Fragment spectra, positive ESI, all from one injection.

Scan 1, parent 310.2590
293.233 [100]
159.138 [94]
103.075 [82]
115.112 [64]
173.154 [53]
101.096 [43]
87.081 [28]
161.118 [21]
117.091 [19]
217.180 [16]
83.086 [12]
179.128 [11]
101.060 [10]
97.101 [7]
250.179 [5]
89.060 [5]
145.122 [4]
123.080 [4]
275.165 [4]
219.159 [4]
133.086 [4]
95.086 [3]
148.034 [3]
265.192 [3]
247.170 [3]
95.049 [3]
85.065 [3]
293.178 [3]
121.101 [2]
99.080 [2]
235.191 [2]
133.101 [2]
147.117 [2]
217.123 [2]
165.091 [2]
Ion C15H36NO5+, likely [M+NH4]+ of C15H32O5; structure open. Likely class: Organooxygen compounds. Estimated probability 0.96. tR 7.9 min.
Possible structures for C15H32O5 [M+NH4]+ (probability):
  CCCCOCCCOCCCOCCOCCCO (in silico): 7%
  CCCCOCCCOCCCOCCOCCOC (in silico): 4%
  other: 89%
Assigned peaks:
  83.086 C6H11+
  87.081 C5H11O+
  89.060 C4H9O2+
  97.101 C7H13+
  101.060 C5H9O2+
  101.096 C6H13O+
  103.075 C5H11O2+
  115.112 C7H15O+
  117.091 C6H13O2+
  145.122 C8H17O2+
  159.138 C9H19O2+
  161.118 C8H17O3+
  179.128 C8H19O4+
  217.180 C12H25O3+ loss of C3H11NO2
  293.233 C15H33O5+ loss of NH3

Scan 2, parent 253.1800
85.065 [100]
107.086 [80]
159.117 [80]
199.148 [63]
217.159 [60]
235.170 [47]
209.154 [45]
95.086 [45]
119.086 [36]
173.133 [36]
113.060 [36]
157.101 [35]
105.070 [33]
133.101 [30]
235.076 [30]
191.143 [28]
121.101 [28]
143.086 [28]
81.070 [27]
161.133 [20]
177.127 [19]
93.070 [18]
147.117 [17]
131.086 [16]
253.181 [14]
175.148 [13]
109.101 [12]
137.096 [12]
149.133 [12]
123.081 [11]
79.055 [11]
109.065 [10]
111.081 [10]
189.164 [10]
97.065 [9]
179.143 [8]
Composition C15H25O3+; not identified further. Estimated probability 1.00. tR 7.9 min.
Assigned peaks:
  79.055 C6H7+
  81.070 C6H9+
  85.065 C5H9O+
  93.070 C7H9+
  95.086 C7H11+
  97.065 C6H9O+
  105.070 C8H9+
  107.086 C8H11+
  109.065 C7H9O+
  109.101 C8H13+
  111.081 C7H11O+
  113.060 C6H9O2+
  119.086 C9H11+
  121.101 C9H13+
  123.081 C8H11O+
  131.086 C10H11+
  137.096 C9H13O+
  147.117 C11H15+
  149.133 C11H17+
  157.101 C12H13+ loss of C3H12O3
  159.117 C12H15+ loss of C3H10O3
  161.133 C12H17+ loss of C3H8O3
  173.133 C13H17+ loss of C2H8O3
  175.148 C13H19+ loss of C2H6O3
  177.127 C12H17O+ loss of C3H8O2
  179.143 C12H19O+ loss of C3H6O2
  189.164 C14H21+ loss of CH2O2 + H2O
  191.143 C13H19O+ loss of C2H6O2
  199.148 C15H19+ loss of 3 H2O
  209.154 C13H21O2+ loss of C2H4O
  217.159 C15H21O+ loss of 2 H2O
  235.170 C15H23O2+ loss of H2O
  253.181 C15H25O3+ precursor

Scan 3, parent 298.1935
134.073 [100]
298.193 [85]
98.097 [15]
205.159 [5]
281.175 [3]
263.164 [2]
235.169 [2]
Ion C17H29ClNO+, likely [M+H]+ of C17H28ClNO; structure open. Likely class: Benzene and substituted derivatives. Estimated probability 0.98. tR 8.0 min.
Assigned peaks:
  98.097 C6H12N+
  134.073 C6H13ClN+
  205.159 C14H21O+ loss of C3H8ClN
  298.193 C17H29ClNO+ precursor

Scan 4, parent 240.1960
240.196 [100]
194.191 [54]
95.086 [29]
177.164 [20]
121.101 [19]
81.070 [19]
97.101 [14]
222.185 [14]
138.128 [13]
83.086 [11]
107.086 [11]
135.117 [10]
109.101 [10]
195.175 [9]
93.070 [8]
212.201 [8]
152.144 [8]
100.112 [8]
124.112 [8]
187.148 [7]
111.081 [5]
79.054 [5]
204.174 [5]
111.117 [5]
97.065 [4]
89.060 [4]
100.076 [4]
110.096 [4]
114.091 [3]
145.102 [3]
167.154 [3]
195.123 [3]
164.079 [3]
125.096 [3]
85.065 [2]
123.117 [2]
Composition C14H26NO2+; not identified further. Estimated probability 1.00. tR 7.9 min.
Assigned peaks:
  79.054 C6H7+
  81.070 C6H9+
  83.086 C6H11+
  85.065 C5H9O+
  93.070 C7H9+
  95.086 C7H11+
  97.065 C6H9O+
  97.101 C7H13+
  100.076 C5H10NO+
  100.112 C6H14N+
  107.086 C8H11+
  109.101 C8H13+
  110.096 C7H12N+
  111.081 C7H11O+
  111.117 C8H15+
  114.091 C6H12NO+
  121.101 C9H13+
  123.117 C9H15+
  124.112 C8H14N+
  125.096 C8H13O+
  135.117 C10H15+
  138.128 C9H16N+
  145.102 C11H13+ loss of C3H13NO2
  152.144 C10H18N+ loss of C4H8O2
  177.164 C13H21+ loss of CH5NO2
  187.148 C14H19+ loss of 2 H2O + NH3
  194.191 C13H24N+ loss of CH2O2
  195.175 C13H23O+ loss of CH3NO
  204.174 C14H22N+ loss of 2 H2O
  212.201 C13H26NO+ loss of CO
  222.185 C14H24NO+ loss of H2O
  240.196 C14H26NO2+ precursor

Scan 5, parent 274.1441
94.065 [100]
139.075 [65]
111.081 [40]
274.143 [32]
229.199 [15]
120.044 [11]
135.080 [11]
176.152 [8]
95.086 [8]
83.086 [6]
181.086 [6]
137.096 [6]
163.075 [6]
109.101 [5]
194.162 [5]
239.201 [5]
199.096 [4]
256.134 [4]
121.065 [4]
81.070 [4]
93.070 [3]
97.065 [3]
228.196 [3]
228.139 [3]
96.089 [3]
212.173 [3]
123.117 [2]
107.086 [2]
Ion C16H20NO3+, likely [M+H]+ of C16H19NO3; structure open. Estimated probability 0.83. tR 8.0 min.
Assigned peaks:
  83.086 C6H11+
  94.065 C6H8N+
  95.086 C7H11+
  109.101 C8H13+
  111.081 C7H11O+
  120.044 C7H6NO+
  121.065 C8H9O+
  135.080 C9H11O+
  137.096 C9H13O+
  139.075 C8H11O2+
  163.075 C10H11O2+
  181.086 C10H13O3+ loss of C6H7N
  256.134 C16H18NO2+ loss of H2O
  274.143 C16H20NO3+ precursor

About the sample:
Source given for the study: Ocean Environmental Samples
Instrument: Q Exactive
Method: Q Exactive LC-MS
Project: 220420 PlumesBlooms EnvMetabOrbi
Tags: Ocean
